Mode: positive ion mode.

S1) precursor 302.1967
81.0704[12] = C6H9+
85.0286[100] = C4H5O2+
95.0857[29] = C7H11+
103.0395[8] = C4H7O3+
123.0806[13] = C8H11O+
130.0499[7] = C5H8NO3+
136.0622[7]
137.0624[5]
141.0916[5] = C8H13O2+
144.1022[17] = C7H14NO2+
225.1125[6] = C12H17O4+ (C3H11NO lost)
302.1960[29] = precursor
Best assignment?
Lipid: CAR 8:1;O (C15H27NO5, [M+H]+). It comes off at 91 s.

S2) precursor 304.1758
69.0699[5] = C5H9+
79.0552[5] = C6H7+
85.0285[91] = C4H5O2+
97.0650[17] = C6H9O+
125.0598[100] = C7H9O2+
126.0630[7]
143.0708[39] = C7H11O3+
144.1023[20] = C7H14NO2+
227.0908[13] = C11H15O5+ (C3H11NO lost)
245.1010[5]
302.1949[7]
304.1759[33] = precursor
Identity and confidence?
Lipid: CAR 7:1;O2 (C14H25NO6, [M+H]+). It comes off at 102 s.

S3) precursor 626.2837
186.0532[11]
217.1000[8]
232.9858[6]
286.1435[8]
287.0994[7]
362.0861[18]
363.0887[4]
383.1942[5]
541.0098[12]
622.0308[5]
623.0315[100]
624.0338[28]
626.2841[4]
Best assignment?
Unassigned. It comes off at 113 s.

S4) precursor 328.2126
85.0286[100] = C4H5O2+
86.0323[6]
93.0696[11] = C7H9+
103.0373[5]
107.0849[6] = C8H11+
111.0448[7] = C6H7O2+
121.1012[75] = C9H13+
122.1057[5]
125.0596[10] = C7H9O2+
139.1117[11] = C9H15O+
144.1025[17] = C7H14NO2+
149.0964[31] = C10H13O+
167.1070[55] = C10H15O2+
168.1060[7]
251.1282[58] = C14H19O4+ (C3H11NO lost)
252.1312[7]
269.1396[7] = C14H21O5+ (C3H9N lost)
328.2115[84] = precursor
Best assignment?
Level 3: CAR 10:2;O | C17H29NO5 | [M+H]+. It comes off at 114 s.

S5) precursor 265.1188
84.0447[47] = C4H6NO+
91.0545[48] = C7H7+ benzyl/tropylium
129.0661[5] = C5H9N2O2+
130.0501[100] = C5H8NO3+
131.0531[6]
136.0758[13] = C8H10NO+
147.0768[5] = C5H11N2O3+
What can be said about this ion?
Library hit: Phenylacetylglutamine; C13H16N2O4; [M+H]+; c1ccc(CC(=O)NC(CCC(N)=O)C(=O)O)cc1. Compound class: Organic acids and derivatives > Carboxylic acids and derivatives. It comes off at 115 s.

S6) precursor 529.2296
129.0660[13] = C5H9N2O2+
130.0501[100] = C5H8NO3+
131.0531[6]
136.0759[14] = C8H10NO+
147.0766[18] = C5H11N2O3+
247.1079[6] = C13H15N2O3+
248.0924[10] = C13H14NO4+
265.1186[48] = C13H17N2O4+
266.1219[8]
What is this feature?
Ion formula C26H33N4O8+; adduct and structure open. Class: Carboxylic acids and derivatives. It comes off at 117 s.
Chance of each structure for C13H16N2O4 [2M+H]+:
- Phenylacetylglutamine, NC(=O)CCC(NC(=O)Cc1ccccc1)C(=O)O 0.30
- other 0.70

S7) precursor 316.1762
81.0699[17] = C6H9+
85.0287[100] = C4H5O2+
85.0636[4]
86.0330[5]
109.0650[42] = C7H9O+
110.0685[4]
127.0764[17] = C7H11O2+
137.0602[94] = C8H9O2+
138.0613[4]
144.1020[19] = C7H14NO2+
155.0702[29] = C8H11O3+
159.0652[17] = C7H11O4+
176.0921[6] = C7H14NO4+
211.0970[13] = C11H15O4+
216.1234[35] = C10H18NO4+
239.0923[15] = C12H15O5+ (C3H11NO lost)
257.1018[13] = C12H17O6+ (C3H9N lost)
316.1758[34] = precursor
Best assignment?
acylcarnitine; CAR 8:2;O2; C15H25NO6; [M+H]+. It comes off at 118 s.

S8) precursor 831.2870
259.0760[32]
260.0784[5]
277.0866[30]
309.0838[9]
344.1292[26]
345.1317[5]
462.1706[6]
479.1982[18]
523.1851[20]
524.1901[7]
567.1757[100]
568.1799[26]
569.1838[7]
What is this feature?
Unassigned. It comes off at 122 s.

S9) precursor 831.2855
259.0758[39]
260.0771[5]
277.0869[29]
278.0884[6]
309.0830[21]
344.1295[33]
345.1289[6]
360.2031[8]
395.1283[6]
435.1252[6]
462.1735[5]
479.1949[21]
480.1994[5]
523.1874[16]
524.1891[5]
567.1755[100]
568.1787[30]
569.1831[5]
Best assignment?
No confident match or formula. It comes off at 125 s.

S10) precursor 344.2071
85.0287[100] = C4H5O2+
86.0322[6]
107.0485[6] = C7H7O+
109.0647[11] = C7H9O+
119.0851[8] = C9H11+
125.0602[4] = C7H9O2+
144.1014[15] = C7H14NO2+
147.0426[5]
147.0804[23] = C10H11O+
157.0491[4] = C7H9O4+
165.0908[22] = C10H13O2+
267.1230[6] = C14H19O5+ (C3H11NO lost)
287.1026[5]
344.2062[43] = precursor
What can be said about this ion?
Fragments are those of a acylcarnitine. Mass fits CAR 10:2;O2, C17H29NO6, as [M+H]+. It comes off at 126 s.

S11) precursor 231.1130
81.0704[12]
109.0650[6]
118.0661[5] = C8H8N+
130.0659[17] = C9H8N+ indolylmethyl (quinolinium)
143.0733[51] = C10H9N+•
144.0801[13] = C10H10N+ (C3H5NO2 lost)
146.0607[11] = C9H8NO+ (C4H7NO lost)
154.0650[16] = C11H8N+ (C2H7NO2 lost)
156.0811[11] = C11H10N+ (C2H5NO2 lost)
157.0888[10]
158.0290[5]
158.0964[100] = C11H12N+ (C2H3NO2 lost)
159.0993[11]
168.0804[27] = C12H10N+ (CH5NO2 lost)
169.0862[7]
212.0363[6]
214.0858[4] = C13H12NO2+ (NH3 lost)
What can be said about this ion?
C13H14N2O2, seen as [M+H]+. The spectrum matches Tetrahydroharman-3-carboxylic acid, CC1NC(C(=O)O)Cc2c1[nH]c1ccccc21 (MSI level 2). Regioisomers cannot be ruled out by MS2. It comes off at 129 s.

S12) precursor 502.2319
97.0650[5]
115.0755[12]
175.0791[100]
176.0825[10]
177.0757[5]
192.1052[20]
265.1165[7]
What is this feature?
Not annotated. It comes off at 136 s.

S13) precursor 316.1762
81.0700[18] = C6H9+
85.0290[84] = C4H5O2+
87.0435[11] = C4H7O2+
89.0597[13] = C4H9O2+
103.0391[32] = C4H7O3+
109.0648[62] = C7H9O+
110.0679[6]
127.0757[10] = C7H11O2+
131.0720[7]
133.0863[11] = C6H13O3+
137.0598[100] = C8H9O2+
138.0634[8]
144.1009[13]
155.0712[6] = C8H11O3+
158.1192[12]
211.0966[15] = C11H15O4+
261.1290[20]
316.1763[28] = precursor
Which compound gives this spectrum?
acylcarnitine; CAR 8:2;O2; C15H25NO6; [M+H]+. It comes off at 139 s.

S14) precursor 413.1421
120.0658[4] = C4H10NO3+
136.0619[100] = C5H6N5+ protonated adenine
137.0638[7]
162.0413[67] = C6H4N5O+
163.0434[6]
281.0992[27] = C10H13N6O4+
Which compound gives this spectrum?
[M+H]+ of N6-Threonylcarbamoyladenosine (C15H20N6O8); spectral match. CC(O)C(NC(=O)Nc1ncnc2c1ncn2C1OC(CO)C(O)C1O)C(=O)O Isomers are not excluded. It comes off at 141 s.

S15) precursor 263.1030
70.0657[9] = C4H8N+
84.0449[9] = C4H6NO+
91.0543[13] = C7H7+
93.0700[4] = C7H9+
103.0547[8] = C8H7+
116.0711[17] = C5H10NO2+
120.0808[84] = C8H10N+
121.0841[7]
130.0648[82] = C9H8N+
131.0679[6]
132.0447[48] = C8H6NO+
133.0474[5]
157.0763[87] = C10H9N2+
158.0598[100] = C10H8NO+
159.0633[9]
175.0869[78] = C10H11N2O+ (C3H4O3 lost)
176.0897[8]
203.0820[8] = C11H11N2O2+ (C2H4O2 lost)
What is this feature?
Ion C13H15N2O4+, likely [M+H]+ of C13H14N2O4; structure open. It comes off at 147 s.
Chance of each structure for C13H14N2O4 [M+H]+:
- 2-acetamido-3-(2-oxo-1,3-dihydroindol-3-yl)propanoic acid, CC(=O)NC(CC1C(=O)Nc2ccccc21)C(=O)O 0.30
- CC(=O)N1C(C(=O)O)CC2(O)c3ccccc3NC12 0.15
- other 0.55

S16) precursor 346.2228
85.0290[95] = C4H5O2+
93.0704[14] = C7H9+
107.0858[50] = C8H11+
121.1014[27] = C9H13+
123.0818[12]
123.1166[13] = C9H15+
131.0859[19] = C10H11+
139.1118[17] = C9H15O+
144.1035[24]
145.1045[11]
149.0978[45]
155.0709[12] = C8H11O3+
167.1045[21]
200.1061[11]
201.1228[14]
228.1020[14]
344.2050[15]
346.2233[100] = precursor
What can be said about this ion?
Fragments are those of a acylcarnitine. Mass fits CAR 10:1;O2, C17H31NO6, as [M+H]+. The places of the oxygens and of any double bond are not determined. It comes off at 153 s.

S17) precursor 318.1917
83.0858[19] = C6H11+
85.0287[90] = C4H5O2+
93.0699[5] = C7H9+
95.0858[4] = C7H11+
111.0807[27] = C7H11O+
121.0649[8] = C8H9O+
129.0909[6] = C7H13O2+
139.0755[62] = C8H11O2+
140.0793[5]
144.1021[20] = C7H14NO2+
157.0860[100] = C8H13O3+
158.0895[7]
175.0968[14] = C8H15O4+
213.1124[6] = C11H17O4+
241.1075[19] = C12H17O5+ (C3H11NO lost)
259.1176[12] = C12H19O6+ (C3H9N lost)
318.1913[57] = precursor
Annotation?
[M+H]+ of CAR 8:1;O2, C15H27NO6 (rule-based lipid annotation). Only the carbons, unsaturation and extra oxygens of the chain are known. It comes off at 157 s.

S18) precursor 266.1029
84.0448[64] = C4H6NO+
91.0546[100] = C7H7+ benzyl/tropylium
92.0578[8]
102.0548[27] = C4H8NO2+
130.0498[93] = C5H8NO3+
131.0524[5]
148.0606[20] = C5H10NO4+
What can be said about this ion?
Neutral formula C13H15NO5 ([M+H]+); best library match N-Phenylacetylglutamic acid, SMILES OC(=O)CCC(NC(=O)Cc1ccccc1)C(=O)O. It comes off at 165 s.

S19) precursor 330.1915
81.0704[6] = C6H9+
85.0287[54] = C4H5O2+
95.0859[22] = C7H11+
105.0700[13] = C8H9+
109.0645[4] = C7H9O+
123.0806[100] = C8H11O+
124.0837[7]
133.0648[7] = C9H9O+
144.1018[14] = C7H14NO2+
151.0756[80] = C9H11O2+
152.0790[7]
169.0865[11] = C9H13O3+
253.1075[11] = C13H17O5+ (C3H11NO lost)
330.1910[49] = precursor
Annotation?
Level 3: CAR 9:2;O2 | C16H27NO6 | [M+H]+. It comes off at 165 s.

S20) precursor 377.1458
172.0874[20] = C10H10N3+
198.0671[7] = C11H8N3O+
200.0823[7] = C11H10N3O+
216.0769[7]
243.0879[100] = C12H11N4O2+
244.0912[13]
359.1346[5] = C17H19N4O5+ (H2O lost)
377.1451[37] = precursor
Annotation?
Formula C17H20N4O6, ion [M+H]+. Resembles Riboflavin (c12nc3cc(C)c(C)cc3n(CC(O)C(O)C(O)CO)c-1nc(=O)[nH]c2=O) but not peak for peak; possibly an isomer. It comes off at 169 s.

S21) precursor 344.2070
85.0288[64] = C4H5O2+
95.0848[4] = C7H11+
109.1012[73] = C8H13+
110.1054[6]
137.0959[30] = C9H13O+
144.1022[13] = C7H14NO2+
155.1062[11] = C9H15O2+
165.0910[6] = C10H13O2+
239.1278[100] = C13H19O4+
240.1310[15]
344.2066[71] = precursor
Annotation?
Fragments are those of a acylcarnitine. Mass fits CAR 10:2;O2, C17H29NO6, as [M+H]+. It comes off at 171 s.

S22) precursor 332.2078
85.0288[100] = C4H5O2+
97.1014[29] = C7H13+
107.0853[12] = C8H11+
125.0965[72] = C8H13O+
135.0808[11] = C9H11O+
143.1070[14] = C8H15O2+
144.1025[19] = C7H14NO2+
153.0916[69] = C9H13O2+
154.0941[6]
171.1019[75] = C9H15O3+
172.1050[7]
189.1122[17] = C9H17O4+
227.1288[20] = C12H19O4+
253.1430[6] = C14H21O4+ (C2H9NO2 lost)
255.1231[17] = C13H19O5+ (C3H11NO lost)
273.1334[12] = C13H21O6+ (C3H9N lost)
330.2257[7]
332.2068[60] = precursor
What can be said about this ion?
Lipid: CAR 9:1;O2 (C16H29NO6, [M+H]+). It comes off at 182 s.

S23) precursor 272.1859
83.0863[11] = C6H11+
85.0287[100] = C4H5O2+
86.0317[5]
144.1022[9] = C7H14NO2+
213.1120[22] = C11H17O4+ (C3H9N lost)
272.1859[22] = precursor
Which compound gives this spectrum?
CAR 7:1, C14H25NO4, [M+H]+; acylcarnitine by its class-specific fragments. It comes off at 184 s.

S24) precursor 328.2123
79.0539[5] = C6H7+
85.0287[100] = C4H5O2+
93.0703[11] = C7H9+
107.0858[11] = C8H11+
109.0647[8] = C7H9O+
121.1018[25] = C9H13+
125.0961[10] = C8H13O+
131.0860[6] = C10H11+
144.1018[18] = C7H14NO2+
149.0964[21] = C10H13O+
157.0501[10] = C7H9O4+
165.0911[4] = C10H13O2+
167.1072[19] = C10H15O2+
171.1013[9] = C9H15O3+
251.1263[5]
253.1443[4] = C14H21O4+ (C3H9NO lost)
326.1960[8]
328.2120[28] = precursor
What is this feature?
Fragments are those of a acylcarnitine. Mass fits CAR 10:2;O, C17H29NO5, as [M+H]+. It comes off at 185 s.

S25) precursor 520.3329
87.0443[5] = C4H7O2+
89.0600[65] = C4H9O2+
131.0707[4] = C6H11O3+
133.0863[100] = C6H13O3+
134.0895[7]
177.1125[39] = C8H17O4+
221.1384[8] = C10H21O5+
503.3056[15] = C22H47O12+ (NH3 lost)
504.3089[4]
What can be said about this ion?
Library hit: undecaethylene glycol; C22H46O12; [M+NH4]+; OCCOCCOCCOCCOCCOCCOCCOCCOCCOCCOCCO. Compound class: Organooxygen compounds. It comes off at 193 s.

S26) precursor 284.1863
85.0288[100] = C4H5O2+
95.0857[19] = C7H11+
123.0809[6] = C8H11O+
144.1019[12] = C7H14NO2+
225.1126[9] = C12H17O4+ (C3H9N lost)
284.1860[12] = precursor
Best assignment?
Fragments are those of a acylcarnitine. Mass fits CAR 8:2, C15H25NO4, as [M+H]+. The chain is known only by its carbons and double bonds. It comes off at 195 s.

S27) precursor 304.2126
81.0701[6] = C6H9+
85.0287[100] = C4H5O2+
93.0690[6]
97.1006[8] = C7H13+
105.0702[9] = C8H9+
119.0862[9] = C9H11+
123.0811[7] = C8H11O+
129.0759[7]
130.0667[8]
137.0610[6]
144.1029[21] = C7H14NO2+
145.0504[7] = C6H9O4+
146.0581[10]
147.0794[10]
163.1115[8] = C11H15O+
165.0923[7]
227.1260[8]
304.2124[38] = precursor
What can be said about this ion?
CAR 8:0;O, C15H29NO5, [M+H]+; acylcarnitine by its class-specific fragments. It comes off at 196 s.

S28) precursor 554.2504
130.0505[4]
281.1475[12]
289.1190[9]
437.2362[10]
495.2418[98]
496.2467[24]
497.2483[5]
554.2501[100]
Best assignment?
Unknown. It comes off at 198 s.

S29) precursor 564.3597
87.0443[6] = C4H7O2+
89.0601[71] = C4H9O2+
131.0704[5] = C6H11O3+
133.0861[100] = C6H13O3+
134.0896[8]
175.0970[4] = C8H15O4+
177.1125[39] = C8H17O4+
221.1388[7] = C10H21O5+
547.3318[16] = C24H51O13+ (NH3 lost)
548.3350[4]
Best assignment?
dodecaethylene glycol, C24H50O13, [M+NH4]+, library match (level 2). SMILES OCCOCCOCCOCCOCCOCCOCCOCCOCCOCCOCCOCCO. Class: Organic oxygen compounds / Organooxygen compounds. It comes off at 199 s.

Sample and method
Species: Homo sapiens
MS platform: maXis
Sample metadata: material: urine; clinical group: pregnant; treatment: before probiotic supplement; method: C18 RP-UHPLC, positive, Bruker maXis Impact
Data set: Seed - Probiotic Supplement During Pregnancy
